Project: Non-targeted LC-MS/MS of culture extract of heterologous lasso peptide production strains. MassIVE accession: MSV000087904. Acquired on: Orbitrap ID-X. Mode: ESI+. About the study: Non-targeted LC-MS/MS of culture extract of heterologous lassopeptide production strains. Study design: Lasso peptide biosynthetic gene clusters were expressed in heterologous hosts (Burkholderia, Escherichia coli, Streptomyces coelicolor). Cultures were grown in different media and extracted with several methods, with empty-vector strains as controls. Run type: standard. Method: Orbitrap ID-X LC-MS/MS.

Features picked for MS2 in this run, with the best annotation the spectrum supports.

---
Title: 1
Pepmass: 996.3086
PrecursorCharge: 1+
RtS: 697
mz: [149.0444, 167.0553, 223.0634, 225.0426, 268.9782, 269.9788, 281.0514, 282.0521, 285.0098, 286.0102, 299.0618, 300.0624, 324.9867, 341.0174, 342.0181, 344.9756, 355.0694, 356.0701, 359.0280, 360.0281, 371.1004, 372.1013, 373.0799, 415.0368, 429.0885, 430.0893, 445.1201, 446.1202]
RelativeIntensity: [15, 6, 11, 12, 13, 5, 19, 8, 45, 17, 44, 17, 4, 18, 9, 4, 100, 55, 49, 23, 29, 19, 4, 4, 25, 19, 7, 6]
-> No confident match or formula.

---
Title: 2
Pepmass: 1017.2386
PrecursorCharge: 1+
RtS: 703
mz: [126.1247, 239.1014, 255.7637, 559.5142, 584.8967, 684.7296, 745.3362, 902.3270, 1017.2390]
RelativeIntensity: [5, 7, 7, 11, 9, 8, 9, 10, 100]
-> Unassigned.

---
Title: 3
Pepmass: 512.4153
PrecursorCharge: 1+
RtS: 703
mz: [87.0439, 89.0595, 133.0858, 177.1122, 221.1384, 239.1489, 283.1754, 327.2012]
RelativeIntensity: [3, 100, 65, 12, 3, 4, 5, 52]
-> Likely formula C26H54O8 ([M+NH4]+, ion C26H58NO8+). Class: Organooxygen compounds. (p = 0.96).
Ranked candidates for C26H54O8 [M+NH4]+: Dodecylheptaglycol, CCCCCCCCCCCCOCCOCCOCCOCCOCCOCCOCCO: 30%; CCCCCCCCCCC(C)OCCOCCOCCOCCOCCOCCOCCO (in silico): 5%; none of these: 65%
Peaks: 89.0595 = C4H9O2+; 177.1122 = C8H17O4+; 239.1489 = C10H23O6+; 283.1754 = C12H27O7+; 327.2012 = C14H31O8+

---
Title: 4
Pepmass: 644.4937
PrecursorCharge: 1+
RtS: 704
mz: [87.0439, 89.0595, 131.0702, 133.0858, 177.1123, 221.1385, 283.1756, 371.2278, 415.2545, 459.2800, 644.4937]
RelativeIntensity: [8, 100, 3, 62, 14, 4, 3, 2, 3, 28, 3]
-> Level 3: related to the [M+NH4]+ ion of Polidocanol, CCCCCCCCCCCCOCCOCCOCCOCCOCCOCCOCCOCCOCCO, with +C2H4O (+44.0262 Da). Ion C32H70NO11+, neutral C32H66O11. Treat the relationship as a lead only.
Peaks: 87.0439 = C4H7O2+; 89.0595 = C4H9O2+; 131.0702 = C6H11O3+; 177.1123 = C8H17O4+; 221.1385 = C10H21O5+; 371.2278 = C16H35O9+; 459.2800 = C20H43O11+; 644.4937 = precursor

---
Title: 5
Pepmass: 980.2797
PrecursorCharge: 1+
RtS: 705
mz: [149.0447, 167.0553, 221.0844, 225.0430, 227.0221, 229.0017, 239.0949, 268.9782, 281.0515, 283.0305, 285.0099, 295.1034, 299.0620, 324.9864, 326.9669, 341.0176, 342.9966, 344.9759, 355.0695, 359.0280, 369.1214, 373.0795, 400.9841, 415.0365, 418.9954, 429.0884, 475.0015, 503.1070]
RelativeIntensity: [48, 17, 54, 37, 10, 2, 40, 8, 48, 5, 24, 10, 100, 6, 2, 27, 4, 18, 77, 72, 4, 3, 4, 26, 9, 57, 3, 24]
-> Unknown.

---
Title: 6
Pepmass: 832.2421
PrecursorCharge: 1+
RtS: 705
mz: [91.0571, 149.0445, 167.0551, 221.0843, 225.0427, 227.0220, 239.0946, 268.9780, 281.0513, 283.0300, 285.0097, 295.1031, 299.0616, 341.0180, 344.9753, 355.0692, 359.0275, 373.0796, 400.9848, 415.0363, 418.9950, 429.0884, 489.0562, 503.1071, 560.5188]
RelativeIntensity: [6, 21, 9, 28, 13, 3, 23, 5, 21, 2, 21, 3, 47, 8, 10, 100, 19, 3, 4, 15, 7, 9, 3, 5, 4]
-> Unassigned.

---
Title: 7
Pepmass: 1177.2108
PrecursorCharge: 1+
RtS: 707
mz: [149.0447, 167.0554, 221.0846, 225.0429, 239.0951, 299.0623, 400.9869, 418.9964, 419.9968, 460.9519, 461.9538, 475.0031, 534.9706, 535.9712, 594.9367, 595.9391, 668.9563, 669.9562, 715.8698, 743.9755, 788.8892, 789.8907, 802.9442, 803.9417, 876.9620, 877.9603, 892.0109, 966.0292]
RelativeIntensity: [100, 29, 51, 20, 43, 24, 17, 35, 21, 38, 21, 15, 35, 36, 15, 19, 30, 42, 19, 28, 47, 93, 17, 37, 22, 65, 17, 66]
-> No confident match or formula.

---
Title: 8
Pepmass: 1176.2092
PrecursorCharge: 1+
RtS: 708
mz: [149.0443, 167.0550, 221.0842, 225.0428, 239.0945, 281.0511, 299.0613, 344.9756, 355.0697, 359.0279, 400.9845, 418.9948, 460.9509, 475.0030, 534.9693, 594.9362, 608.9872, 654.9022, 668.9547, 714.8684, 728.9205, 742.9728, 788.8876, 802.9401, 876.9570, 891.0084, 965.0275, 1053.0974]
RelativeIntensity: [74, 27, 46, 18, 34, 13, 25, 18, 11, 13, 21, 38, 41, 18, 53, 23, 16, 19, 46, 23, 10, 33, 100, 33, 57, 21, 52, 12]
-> No confident match or formula.

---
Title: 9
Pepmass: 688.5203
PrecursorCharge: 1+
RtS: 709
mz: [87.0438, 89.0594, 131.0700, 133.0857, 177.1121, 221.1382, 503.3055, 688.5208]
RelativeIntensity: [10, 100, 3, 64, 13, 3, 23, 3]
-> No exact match. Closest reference: Polidocanol, CCCCCCCCCCCCOCCOCCOCCOCCOCCOCCOCCOCCOCCO ([M+NH4]+ 600.4681), shifted by +88.0524 (+C4H8O2). Likely C34H70O12, observed as [M+NH4]+. The formula is firmer than the structure.
Peaks: 87.0438 = C4H7O2+; 89.0594 = C4H9O2+; 131.0700 = C6H11O3+; 177.1121 = C8H17O4+; 221.1382 = C10H21O5+; 503.3055 = C22H47O12+; 688.5208 = precursor

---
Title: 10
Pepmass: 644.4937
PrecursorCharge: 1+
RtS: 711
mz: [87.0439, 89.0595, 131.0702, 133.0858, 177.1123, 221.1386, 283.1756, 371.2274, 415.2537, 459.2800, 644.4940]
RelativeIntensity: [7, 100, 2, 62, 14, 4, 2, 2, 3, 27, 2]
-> Likely formula C32H66O11 ([M+NH4]+, ion C32H70NO11+). Class: Organooxygen compounds. (p = 0.90).
Ranked candidates for C32H66O11 [M+NH4]+: CCCCCCCCCCCCOCCOCCOCCOCCOCCOCCOCCOCCOCCOCCO: 37%; CC(C)CC(C)CC(CC(C)C)OCCOCCOCCOCCOCCOCCOCCOCCOCCOCCO: 6%; CCCCCCCCCCC(C)OCCOCCOCCOCCOCCOCCOCCOCCOCCOCCO (in silico): 4%; none of these: 53%
Peaks: 87.0439 = C4H7O2+; 89.0595 = C4H9O2+; 177.1123 = C8H17O4+; 459.2800 = C20H43O11+; 644.4940 = precursor

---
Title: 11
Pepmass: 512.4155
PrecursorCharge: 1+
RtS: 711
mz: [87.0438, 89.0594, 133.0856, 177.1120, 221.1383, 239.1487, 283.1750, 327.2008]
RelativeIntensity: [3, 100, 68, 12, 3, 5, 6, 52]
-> Likely formula C26H54O8 ([M+NH4]+, ion C26H58NO8+). Class: Organooxygen compounds. (p = 0.96).
Ranked candidates for C26H54O8 [M+NH4]+: Dodecylheptaglycol, CCCCCCCCCCCCOCCOCCOCCOCCOCCOCCOCCO: 30%; CCCCCCCCCCC(C)OCCOCCOCCOCCOCCOCCOCCO (in silico): 5%; none of these: 65%
Peaks: 89.0594 = C4H9O2+; 177.1120 = C8H17O4+; 239.1487 = C10H23O6+; 283.1750 = C12H27O7+; 327.2008 = C14H31O8+

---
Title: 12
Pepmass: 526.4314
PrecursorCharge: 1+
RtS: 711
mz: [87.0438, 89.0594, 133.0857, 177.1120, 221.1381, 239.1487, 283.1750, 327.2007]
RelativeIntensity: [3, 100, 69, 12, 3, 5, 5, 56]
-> Likely formula C27H56O8 ([M+NH4]+, ion C27H60NO8+). (p = 0.99).
Ranked candidates for C27H56O8 [M+NH4]+: CCCCCCCCCCCCCOCCOCCOCCOCCOCCOCCOCCO: 19%; CCCCCCCCCCCC(C)OCCOCCOCCOCCOCCOCCOCCO (in silico): 10%; none of these: 71%
Peaks: 239.1487 = C10H23O6+; 283.1750 = C12H27O7+; 327.2007 = C14H31O8+

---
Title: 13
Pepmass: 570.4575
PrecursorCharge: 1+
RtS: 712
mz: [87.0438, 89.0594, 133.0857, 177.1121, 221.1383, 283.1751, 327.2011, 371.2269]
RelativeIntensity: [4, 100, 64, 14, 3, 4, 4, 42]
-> Likely formula C29H60O9 ([M+NH4]+, ion C29H64NO9+). (p = 0.96).
Ranked candidates for C29H60O9 [M+NH4]+: CCCCCCCCCCCC(C)OCCOCCOCCOCCOCCOCCOCCOCCO: 26%; CCCCCCCCCCCCCOCCOCCOCCOCCOCCOCCOCCOCCO: 14%; CCCCCCCCCCC(CC)OCCOCCOCCOCCOCCOCCOCCOCCO (in silico): 4%; CCCCCCC(CCCCCC)OCCOCCOCCOCCOCCOCCOCCOCCO (in silico): 3%; none of these: 53%
Peaks: 87.0438 = C4H7O2+; 89.0594 = C4H9O2+; 177.1121 = C8H17O4+; 371.2269 = C16H35O9+

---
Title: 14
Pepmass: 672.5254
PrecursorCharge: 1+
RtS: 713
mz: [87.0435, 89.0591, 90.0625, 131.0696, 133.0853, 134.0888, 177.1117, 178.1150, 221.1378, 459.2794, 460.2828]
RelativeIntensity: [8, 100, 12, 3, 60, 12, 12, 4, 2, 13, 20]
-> Likely formula C34H70O11 ([M+NH4]+, ion C34H74NO11+). Class: Organooxygen compounds. (p = 0.91).
Ranked candidates for C34H70O11 [M+NH4]+: CCCCCCCCCCCCCCOCCOCCOCCOCCOCCOCCOCCOCCOCCOCCO: 28%; CCCCCCCCCCCCC(C)OCCOCCOCCOCCOCCOCCOCCOCCOCCOCCO (in silico): 5%; none of these: 67%
Peaks: 87.0435 = C4H7O2+; 89.0591 = C4H9O2+; 177.1117 = C8H17O4+; 459.2794 = C20H43O11+

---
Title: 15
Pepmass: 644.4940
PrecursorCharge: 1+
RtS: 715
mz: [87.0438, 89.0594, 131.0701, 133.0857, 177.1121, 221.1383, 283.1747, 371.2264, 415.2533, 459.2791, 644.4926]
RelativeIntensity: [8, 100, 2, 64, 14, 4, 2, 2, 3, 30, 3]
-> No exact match. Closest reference: Polidocanol, CCCCCCCCCCCCOCCOCCOCCOCCOCCOCCOCCOCCOCCO ([M+NH4]+ 600.4681), shifted by +44.0262 (+C2H4O). Likely C32H66O11, observed as [M+NH4]+. The link is tentative.
Peaks: 87.0438 = C4H7O2+; 89.0594 = C4H9O2+; 131.0701 = C6H11O3+; 177.1121 = C8H17O4+; 221.1383 = C10H21O5+; 283.1747 = C12H27O7+; 371.2264 = C16H35O9+; 415.2533 = C18H39O10+; 459.2791 = C20H43O11+; 644.4926 = precursor

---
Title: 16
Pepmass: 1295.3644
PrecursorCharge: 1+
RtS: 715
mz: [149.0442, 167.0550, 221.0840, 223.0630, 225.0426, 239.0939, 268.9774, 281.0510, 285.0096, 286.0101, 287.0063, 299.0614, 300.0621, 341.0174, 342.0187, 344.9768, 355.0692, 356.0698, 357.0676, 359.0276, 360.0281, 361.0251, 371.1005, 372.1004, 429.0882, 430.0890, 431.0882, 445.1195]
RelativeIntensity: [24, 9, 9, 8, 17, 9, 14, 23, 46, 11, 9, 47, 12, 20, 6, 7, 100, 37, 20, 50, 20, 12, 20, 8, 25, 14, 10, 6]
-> Unassigned.

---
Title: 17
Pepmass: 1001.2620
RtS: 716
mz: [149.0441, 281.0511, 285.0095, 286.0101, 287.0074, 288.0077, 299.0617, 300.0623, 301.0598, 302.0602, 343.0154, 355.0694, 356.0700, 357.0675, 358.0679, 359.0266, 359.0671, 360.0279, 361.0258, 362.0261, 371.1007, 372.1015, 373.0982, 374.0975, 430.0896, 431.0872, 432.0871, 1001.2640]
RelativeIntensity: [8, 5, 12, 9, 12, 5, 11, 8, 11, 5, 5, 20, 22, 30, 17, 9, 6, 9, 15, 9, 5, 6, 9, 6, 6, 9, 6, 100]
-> No confident match or formula.

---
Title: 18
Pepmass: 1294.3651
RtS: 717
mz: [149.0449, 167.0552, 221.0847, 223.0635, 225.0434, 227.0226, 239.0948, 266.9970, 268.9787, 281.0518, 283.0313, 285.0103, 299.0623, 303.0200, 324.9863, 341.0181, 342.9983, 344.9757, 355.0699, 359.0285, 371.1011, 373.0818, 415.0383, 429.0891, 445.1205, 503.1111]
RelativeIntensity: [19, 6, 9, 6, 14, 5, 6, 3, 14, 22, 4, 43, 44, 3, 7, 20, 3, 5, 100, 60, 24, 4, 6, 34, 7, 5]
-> No annotation.

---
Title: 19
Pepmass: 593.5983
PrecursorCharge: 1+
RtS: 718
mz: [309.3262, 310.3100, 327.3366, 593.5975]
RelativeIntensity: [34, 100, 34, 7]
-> Ion formula C38H77N2O2+; adduct and structure open. (p = 1.00).
Peaks: 309.3262 = C20H41N2+; 310.3100 = C20H40NO+; 327.3366 = C20H43N2O+; 593.5975 = precursor

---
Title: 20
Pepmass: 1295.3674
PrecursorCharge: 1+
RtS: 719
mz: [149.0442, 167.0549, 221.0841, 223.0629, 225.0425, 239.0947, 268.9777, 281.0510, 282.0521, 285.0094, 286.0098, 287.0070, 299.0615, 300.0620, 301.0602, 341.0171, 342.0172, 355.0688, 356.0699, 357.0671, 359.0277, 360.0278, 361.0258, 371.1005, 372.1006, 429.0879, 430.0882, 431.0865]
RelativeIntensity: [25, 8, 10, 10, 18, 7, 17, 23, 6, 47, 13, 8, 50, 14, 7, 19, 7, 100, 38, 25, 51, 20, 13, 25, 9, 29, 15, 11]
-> Unknown.

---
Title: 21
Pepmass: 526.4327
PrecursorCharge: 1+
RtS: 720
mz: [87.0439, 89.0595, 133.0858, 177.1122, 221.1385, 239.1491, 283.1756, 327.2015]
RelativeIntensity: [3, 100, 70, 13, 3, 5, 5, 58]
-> Likely formula C27H56O8 ([M+NH4]+, ion C27H60NO8+). Class: Organooxygen compounds. (p = 0.99).
Ranked candidates for C27H56O8 [M+NH4]+: CCCCCCCCCCCCCOCCOCCOCCOCCOCCOCCOCCO: 19%; CCCCCCCCCCCC(C)OCCOCCOCCOCCOCCOCCOCCO (in silico): 10%; none of these: 71%
Peaks: 239.1491 = C10H23O6+; 327.2015 = C14H31O8+

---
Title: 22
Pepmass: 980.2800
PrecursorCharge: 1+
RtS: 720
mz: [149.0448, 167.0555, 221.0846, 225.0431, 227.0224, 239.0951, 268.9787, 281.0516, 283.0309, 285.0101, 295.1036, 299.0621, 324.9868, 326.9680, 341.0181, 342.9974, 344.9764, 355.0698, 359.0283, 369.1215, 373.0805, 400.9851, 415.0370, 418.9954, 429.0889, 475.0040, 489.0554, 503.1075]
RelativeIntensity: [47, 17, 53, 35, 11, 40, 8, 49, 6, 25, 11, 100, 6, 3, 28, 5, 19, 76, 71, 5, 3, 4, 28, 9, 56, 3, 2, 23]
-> Not annotated.
